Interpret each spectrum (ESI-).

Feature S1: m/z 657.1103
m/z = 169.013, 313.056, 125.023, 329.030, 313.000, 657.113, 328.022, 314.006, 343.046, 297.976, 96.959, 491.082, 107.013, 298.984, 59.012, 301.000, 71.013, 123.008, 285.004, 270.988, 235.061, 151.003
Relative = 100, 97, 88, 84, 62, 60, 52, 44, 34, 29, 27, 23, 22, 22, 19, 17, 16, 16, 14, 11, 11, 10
label = C7H5O5-, C13H13O9-, -, C16H9O8-, -, C30H25O17- (precursor), -, -, C17H11O8-, -, -, -, -, -, -, -, -, -, -, -, C12H11O5-, -
Interpretation: Likely formula C30H26O17 ([M-H]-, ion C30H25O17-). Estimated probability 0.99. Energy setting: 27.5.
Ranked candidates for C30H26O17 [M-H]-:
  COc1cc2c(=O)oc3c(OC)c(OC4OC(CO)C(O)C(OC(=O)c5cc(O)c(O)c(O)c5)C4O)cc4c(=O)oc(c1OC)c2c34, p=9%
  COc1cc2c(=O)oc3c(OC)c(OC4OC(COC(=O)c5cc(O)c(O)c(O)c5)C(O)C(O)C4O)cc4c(=O)oc(c1OC)c2c34 (in silico), p=8%
  COc1cc2c(=O)oc3c(OC)c(OC4OC(CO)C(OC(=O)c5cc(O)c(O)c(O)c5)C(O)C4O)cc4c(=O)oc(c1OC)c2c34, p=4%
  not listed, p=79%

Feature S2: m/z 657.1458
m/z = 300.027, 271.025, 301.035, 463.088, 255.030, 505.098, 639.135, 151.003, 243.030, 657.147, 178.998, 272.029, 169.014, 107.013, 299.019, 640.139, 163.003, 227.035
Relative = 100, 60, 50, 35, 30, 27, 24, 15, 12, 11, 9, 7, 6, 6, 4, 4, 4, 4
label = C15H8O7-•, -, -, C21H19O12-, -, C23H21O13-, C31H27O15-, -, C13H7O5-, C31H29O16- (precursor), -, -, C7H5O5-, -, -, -, -, C13H7O4-
Interpretation: Likely formula C31H30O16 ([M-H]-, ion C31H29O16-). Estimated probability 0.99. Energy setting: 27.5.

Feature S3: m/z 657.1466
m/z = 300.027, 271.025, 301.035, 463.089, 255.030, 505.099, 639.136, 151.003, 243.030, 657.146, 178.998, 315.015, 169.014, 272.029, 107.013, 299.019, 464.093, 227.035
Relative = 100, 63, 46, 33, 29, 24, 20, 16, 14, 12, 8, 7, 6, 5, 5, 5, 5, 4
label = C15H8O7-•, -, -, C21H19O12-, -, C23H21O13-, C31H27O15-, -, C13H7O5-, C31H29O16- (precursor), -, -, C7H5O5-, -, -, -, -, C13H7O4-
Interpretation: Likely formula C31H30O16 ([M-H]-, ion C31H29O16-). Estimated probability 0.99. Energy setting: 27.5.

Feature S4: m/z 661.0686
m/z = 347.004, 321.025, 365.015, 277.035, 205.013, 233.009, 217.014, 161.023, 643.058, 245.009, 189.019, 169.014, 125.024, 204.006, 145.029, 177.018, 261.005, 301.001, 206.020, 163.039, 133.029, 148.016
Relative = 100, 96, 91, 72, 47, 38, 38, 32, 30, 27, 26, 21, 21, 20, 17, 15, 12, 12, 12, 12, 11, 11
label = -, C14H9O9-, C15H9O11-, C13H9O7-, -, -, -, -, C28H19O18-, -, -, C7H5O5-, C6H5O3-, -, C9H5O2-, -, -, -, -, -, C8H5O2-, -
Interpretation: Likely formula C28H22O19 ([M-H]-, ion C28H21O19-). Estimated probability 0.99. Energy setting: 27.5.

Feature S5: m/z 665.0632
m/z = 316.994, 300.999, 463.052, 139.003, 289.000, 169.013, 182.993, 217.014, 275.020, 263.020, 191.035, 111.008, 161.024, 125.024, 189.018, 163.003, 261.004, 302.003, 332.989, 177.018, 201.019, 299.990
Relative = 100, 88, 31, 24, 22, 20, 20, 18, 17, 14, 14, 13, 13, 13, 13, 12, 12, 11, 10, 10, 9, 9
label = -, -, C20H15O13-, -, -, -, -, -, C13H7O7-, C12H7O7-, C10H7O4-, -, C9H5O3-, C6H5O3-, -, -, -, -, -, -, -, -
Interpretation: Ion formula C27H21O20-; adduct and structure open. Estimated probability 0.99. Energy setting: 27.5.

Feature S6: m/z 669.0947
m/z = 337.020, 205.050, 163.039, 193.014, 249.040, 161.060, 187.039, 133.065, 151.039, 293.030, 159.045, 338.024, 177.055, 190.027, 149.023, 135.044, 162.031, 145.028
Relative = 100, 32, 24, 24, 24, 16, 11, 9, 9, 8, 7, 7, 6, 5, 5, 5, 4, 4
label = C14H9O10-, C11H9O4-, C9H7O3-, C9H5O5-, C12H9O6-, -, C11H7O3-, -, C8H7O3-, C13H9O8-, C10H7O2-, -, -, -, -, -, -, -
Interpretation: Likely formula C27H26O20 ([M-H]-, ion C27H25O20-). Estimated probability 0.99. Energy setting: 27.5.
Ranked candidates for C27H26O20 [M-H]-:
  O=C(O)CC(C(=O)OCC1OC(OC(=O)c2cc(O)c(O)c(O)c2)C(O)C(O)C1O)C1c2c(cc(O)c(O)c2O)C(=O)OC1C(=O)O, p=6%
  O=C(O)CC(C(=O)OC1C(O)C(CO)OC(OC(=O)c2cc(O)c(O)c(O)c2)C1O)C1c2c(cc(O)c(O)c2O)C(=O)OC1C(=O)O, p=5%
  O=C(O)CC(C(=O)OC1C(CO)OC(OC(=O)c2cc(O)c(O)c(O)c2)C(O)C1O)C1c2c(cc(O)c(O)c2O)C(=O)OC1C(=O)O, p=3%
  not listed, p=86%

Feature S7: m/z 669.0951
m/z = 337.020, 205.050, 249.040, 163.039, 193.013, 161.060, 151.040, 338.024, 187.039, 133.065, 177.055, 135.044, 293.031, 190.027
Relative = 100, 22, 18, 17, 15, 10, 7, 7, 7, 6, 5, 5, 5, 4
label = C14H9O10-, C11H9O4-, C12H9O6-, -, -, C10H9O2-, C8H7O3-, -, C11H7O3-, -, C10H9O3-, C8H7O2-, C13H9O8-, -
Interpretation: Likely formula C27H26O20 ([M-H]-, ion C27H25O20-). Estimated probability 0.99. Energy setting: 27.5.
Ranked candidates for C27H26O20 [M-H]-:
  O=C(O)CC(C(=O)OCC1OC(OC(=O)c2cc(O)c(O)c(O)c2)C(O)C(O)C1O)C1c2c(cc(O)c(O)c2O)C(=O)OC1C(=O)O, p=6%
  O=C(O)CC(C(=O)OC1C(O)C(CO)OC(OC(=O)c2cc(O)c(O)c(O)c2)C1O)C1c2c(cc(O)c(O)c2O)C(=O)OC1C(=O)O, p=5%
  O=C(O)CC(C(=O)OC1C(CO)OC(OC(=O)c2cc(O)c(O)c(O)c2)C(O)C1O)C1c2c(cc(O)c(O)c2O)C(=O)OC1C(=O)O, p=3%
  not listed, p=86%

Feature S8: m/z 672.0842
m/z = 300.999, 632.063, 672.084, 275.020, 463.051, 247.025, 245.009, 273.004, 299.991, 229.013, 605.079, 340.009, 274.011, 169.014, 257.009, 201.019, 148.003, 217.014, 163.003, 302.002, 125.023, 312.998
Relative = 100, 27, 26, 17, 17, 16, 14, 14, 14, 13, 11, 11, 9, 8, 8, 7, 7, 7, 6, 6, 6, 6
label = -, C20H17FN6O17-•, C22H19FN7O17- (precursor), C13H7O7-, -, C12H7O6-, -, -, -, -, C19H18FN6O16-, -, -, C7H5O5-, -, -, -, -, -, -, -, -
Interpretation: Ion C22H19FN7O17-; neutral C22H20FN7O17, RDBE 16; structure open. Energy setting: 27.5.

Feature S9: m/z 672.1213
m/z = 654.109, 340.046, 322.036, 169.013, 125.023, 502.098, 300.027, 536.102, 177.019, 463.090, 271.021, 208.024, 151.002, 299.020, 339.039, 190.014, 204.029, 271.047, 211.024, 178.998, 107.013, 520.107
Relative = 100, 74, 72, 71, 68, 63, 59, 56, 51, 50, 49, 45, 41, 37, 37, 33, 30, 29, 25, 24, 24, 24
label = C20H22F2N7O16-, -, -, -, -, -, -, -, -, -, -, -, -, -, -, -, -, -, -, -, C4HN3O-•, -
Interpretation: C20H24F2N7O17- fits the precursor and fragments; [M-H]- of C20H25F2N7O17. Structure not assigned. Energy setting: 27.5.

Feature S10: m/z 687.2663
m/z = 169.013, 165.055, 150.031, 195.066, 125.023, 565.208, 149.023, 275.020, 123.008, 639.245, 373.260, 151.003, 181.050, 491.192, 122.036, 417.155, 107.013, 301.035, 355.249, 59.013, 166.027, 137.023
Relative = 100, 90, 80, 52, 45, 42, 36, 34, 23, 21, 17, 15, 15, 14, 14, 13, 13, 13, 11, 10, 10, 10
label = C7H5O5-, -, -, C10H11O4-, -, C31H33O10-, -, C13H7O7-, -, C34H39O12-, -, -, C9H9O4-, C25H31O10-, -, C22H25O8-, -, C15H9O7-, C20H35O5-, -, C8H6O4-•, -
Interpretation: Likely formula C35H44O14 ([M-H]-, ion C35H43O14-). Estimated probability 0.90. Energy setting: 27.5.

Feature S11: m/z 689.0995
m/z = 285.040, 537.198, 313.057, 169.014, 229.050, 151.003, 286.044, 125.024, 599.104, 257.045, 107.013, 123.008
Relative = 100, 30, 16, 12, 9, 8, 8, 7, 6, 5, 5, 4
label = C15H9O6-, -, C13H13O9-, C7H5O5-, C13H9O4-, -, -, -, C28H23O15-, C14H9O5-, -, -
Interpretation: Ion formula C30H25O19-; adduct and structure open. Estimated probability 0.93. Energy setting: 27.5.

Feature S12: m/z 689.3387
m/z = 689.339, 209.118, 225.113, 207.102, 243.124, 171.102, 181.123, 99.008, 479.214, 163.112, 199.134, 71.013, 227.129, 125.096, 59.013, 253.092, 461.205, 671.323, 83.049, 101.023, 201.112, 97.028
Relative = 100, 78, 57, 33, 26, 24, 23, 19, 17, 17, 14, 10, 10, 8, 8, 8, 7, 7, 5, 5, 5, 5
label = C33H53O15- (precursor), C12H17O3-, C12H17O4-, C12H15O3-, C12H19O5-, C9H15O3-, C11H17O2-, -, C21H35O12-, C11H15O-, C11H19O3-, -, C12H19O4-, -, -, -, -, -, -, -, -, -
Interpretation: Ion formula C33H53O15-; adduct and structure open. Estimated probability 0.95. Energy setting: 27.5.

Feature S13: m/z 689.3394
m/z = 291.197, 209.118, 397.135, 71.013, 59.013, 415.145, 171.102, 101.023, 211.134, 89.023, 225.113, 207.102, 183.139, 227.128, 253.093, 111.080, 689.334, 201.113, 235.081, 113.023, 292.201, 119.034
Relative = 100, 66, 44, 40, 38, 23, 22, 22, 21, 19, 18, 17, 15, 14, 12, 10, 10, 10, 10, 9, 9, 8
label = C18H27O3-, C12H17O3-, C15H25O12-, -, -, C15H27O13-, -, -, C12H19O3-, -, C12H17O4-, C12H15O3-, C11H19O2-, C12H19O4-, C9H17O8-, -, C33H53O15- (precursor), C10H17O4-, -, -, -, -
Interpretation: Ion formula C33H53O15-; adduct and structure open. Estimated probability 0.96. Energy setting: 27.5.

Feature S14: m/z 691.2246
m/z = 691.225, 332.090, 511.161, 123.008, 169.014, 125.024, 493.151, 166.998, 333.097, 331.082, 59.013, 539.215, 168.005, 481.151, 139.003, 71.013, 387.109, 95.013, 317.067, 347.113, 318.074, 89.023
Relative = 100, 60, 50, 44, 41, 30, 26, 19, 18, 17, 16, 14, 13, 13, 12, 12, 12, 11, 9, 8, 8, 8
label = C33H39O16- (precursor), C17H16O7-•, C27H27O10-, -, C7H5O5-, -, C27H25O9-, -, C17H17O7-, C17H15O7-, -, C26H35O12-, -, C26H25O9-, -, -, C20H19O8-, -, C16H13O7-, -, C16H14O7-•, -
Interpretation: Likely formula C33H40O16 ([M-H]-, ion C33H39O16-). Estimated probability 0.99. Energy setting: 27.5.

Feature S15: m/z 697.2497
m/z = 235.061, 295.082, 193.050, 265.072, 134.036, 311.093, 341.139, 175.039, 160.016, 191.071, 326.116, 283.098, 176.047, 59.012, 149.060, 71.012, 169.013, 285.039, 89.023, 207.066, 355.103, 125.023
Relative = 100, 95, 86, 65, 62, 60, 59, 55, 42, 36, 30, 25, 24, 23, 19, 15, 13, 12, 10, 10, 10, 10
label = C12H11O5-, C14H15O7-, C10H9O4-, C13H13O6-, -, C18H15O5-, C20H21O5-, C10H7O3-, -, C11H11O3-, C19H18O5-•, C17H15O4-, C10H8O3-•, -, -, -, -, -, -, C11H11O4-, C16H19O9-, -
Interpretation: Likely formula C36H42O14 ([M-H]-, ion C36H41O14-). Estimated probability 0.99. Energy setting: 27.5.

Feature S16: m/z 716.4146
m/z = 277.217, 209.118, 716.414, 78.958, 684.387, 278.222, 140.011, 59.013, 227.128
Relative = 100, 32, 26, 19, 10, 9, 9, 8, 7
label = C18H29O2-, C12H17O3-, C36H63NO11P- (precursor), -, C35H59NO10P-, -, -, -, C12H19O4-
Interpretation: Likely formula C36H64NO11P ([M-H]-, ion C36H63NO11P-). Class: Glycerophospholipids. Estimated probability 0.95. Energy setting: 27.5.

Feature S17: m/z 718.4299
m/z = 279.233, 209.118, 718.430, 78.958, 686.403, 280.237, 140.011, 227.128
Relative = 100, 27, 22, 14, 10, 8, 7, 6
label = C18H31O2-, C12H17O3-, C36H65NO11P- (precursor), -, C35H61NO10P-, -, -, C12H19O4-
Interpretation: Likely formula C36H66NO11P ([M-H]-, ion C36H65NO11P-). Estimated probability 0.96. Energy setting: 27.5.
Ranked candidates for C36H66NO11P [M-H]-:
  CCCCCCCCC=CCCCCCCCC(=O)OCC(COP(=O)(O)OCCN)OC(=O)CCCCCCCC(O)C=CC(=O)OC (in silico), p=15%
  not listed, p=85%

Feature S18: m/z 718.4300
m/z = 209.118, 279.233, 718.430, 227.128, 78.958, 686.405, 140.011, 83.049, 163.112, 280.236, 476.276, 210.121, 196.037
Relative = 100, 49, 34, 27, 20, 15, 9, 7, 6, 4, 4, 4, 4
label = C12H17O3-, C18H31O2-, C36H65NO11P- (precursor), C12H19O4-, -, C35H61NO10P-, -, -, -, -, -, -, -
Interpretation: Likely formula C36H66NO11P ([M-H]-, ion C36H65NO11P-). Estimated probability 0.95. Energy setting: 27.5.
Ranked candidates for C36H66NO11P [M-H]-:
  CCCCCCCCC=CCCCCCCCC(=O)OCC(COP(=O)(O)OCCN)OC(=O)CCCCCCCC(O)C=CC(=O)OC (in silico), p=15%
  not listed, p=85%

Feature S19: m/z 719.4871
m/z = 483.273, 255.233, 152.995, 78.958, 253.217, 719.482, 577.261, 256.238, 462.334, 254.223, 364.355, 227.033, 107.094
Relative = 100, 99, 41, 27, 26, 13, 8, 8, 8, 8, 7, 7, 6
label = C22H44O9P-, C16H31O2-, C3H6O5P-, -, C16H29O2-, C38H72O10P- (precursor), -, -, -, -, -, C6H12O7P-, -
Interpretation: phosphatidylglycerol (or its isomer BMP); PG 16:0_16:1; C38H73O10P; [M-H]-. Energy setting: 27.5.

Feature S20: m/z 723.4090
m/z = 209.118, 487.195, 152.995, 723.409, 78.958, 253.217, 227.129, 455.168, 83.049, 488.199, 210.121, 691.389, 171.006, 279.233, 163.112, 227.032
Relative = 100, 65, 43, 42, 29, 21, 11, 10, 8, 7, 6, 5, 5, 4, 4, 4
label = C12H17O3-, C19H36O12P-, C3H6O5P-, C35H64O13P- (precursor), -, C16H29O2-, C12H19O4-, C18H32O11P-, -, -, -, -, C3H8O6P-, C18H31O2-, -, C6H12O7P-
Interpretation: Likely formula C35H65O13P ([M-H]-, ion C35H64O13P-). Estimated probability 0.97. Energy setting: 27.5.

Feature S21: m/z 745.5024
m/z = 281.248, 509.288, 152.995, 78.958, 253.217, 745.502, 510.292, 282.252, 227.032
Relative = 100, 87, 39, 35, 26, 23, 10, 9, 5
label = C18H33O2-, C24H46O9P-, -, -, C16H29O2-, C40H74O10P- (precursor), -, -, -
Interpretation: [M-H]- of PG 16:1_18:1, C40H75O10P (rule-based lipid annotation). Chain lengths come from the fragments; sn-positions and double-bond positions are open. Energy setting: 27.5.

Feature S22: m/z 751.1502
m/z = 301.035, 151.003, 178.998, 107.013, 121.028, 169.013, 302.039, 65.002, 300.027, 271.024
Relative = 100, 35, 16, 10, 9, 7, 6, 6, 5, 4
label = C15H9O7-, -, -, -, -, C7H5O5-, -, -, -, -
Interpretation: Likely formula C36H32O18 ([M-H]-, ion C36H31O18-). Class: Flavonoids. Estimated probability 0.93. Energy setting: 27.5.

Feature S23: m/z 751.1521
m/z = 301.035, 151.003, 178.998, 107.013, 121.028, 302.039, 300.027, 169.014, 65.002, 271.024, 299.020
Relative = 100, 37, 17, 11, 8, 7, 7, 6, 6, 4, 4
label = C15H9O7-, -, -, -, -, -, -, C7H5O5-, -, -, -
Interpretation: Likely formula C36H32O18 ([M-H]-, ion C36H31O18-). Estimated probability 0.93. Energy setting: 27.5.

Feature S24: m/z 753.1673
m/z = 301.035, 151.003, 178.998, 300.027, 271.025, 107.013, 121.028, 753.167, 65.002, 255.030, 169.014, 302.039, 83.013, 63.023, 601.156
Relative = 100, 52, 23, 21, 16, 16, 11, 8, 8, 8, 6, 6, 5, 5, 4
label = C15H9O7-, -, -, C15H8O7-•, -, -, -, C36H33O18- (precursor), -, -, C7H5O5-, -, -, -, C29H29O14-
Interpretation: Likely formula C36H34O18 ([M-H]-, ion C36H33O18-). Estimated probability 0.94. Energy setting: 27.5.

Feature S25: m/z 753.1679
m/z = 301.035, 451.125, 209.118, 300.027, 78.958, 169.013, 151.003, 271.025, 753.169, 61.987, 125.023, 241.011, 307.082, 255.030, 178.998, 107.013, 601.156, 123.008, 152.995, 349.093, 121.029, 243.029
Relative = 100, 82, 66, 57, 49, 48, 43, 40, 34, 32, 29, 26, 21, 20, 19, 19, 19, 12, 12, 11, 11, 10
label = C15H9O7-, C21H23O11-, C12H17O3-, C15H8O7-•, -, -, -, -, C36H33O18- (precursor), -, -, -, C15H15O7-, -, -, -, C29H29O14-, -, -, C17H17O8-, -, -
Interpretation: Ion formula C36H33O18-; adduct and structure open. Estimated probability 0.98. Energy setting: 27.5.

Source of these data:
Organism listed for the study: Triadica sebifera
Mass spectrometer: Q Exactive
Data set: Reference metabolome of Triadica sebifera, several tissues, redundant spectra removed
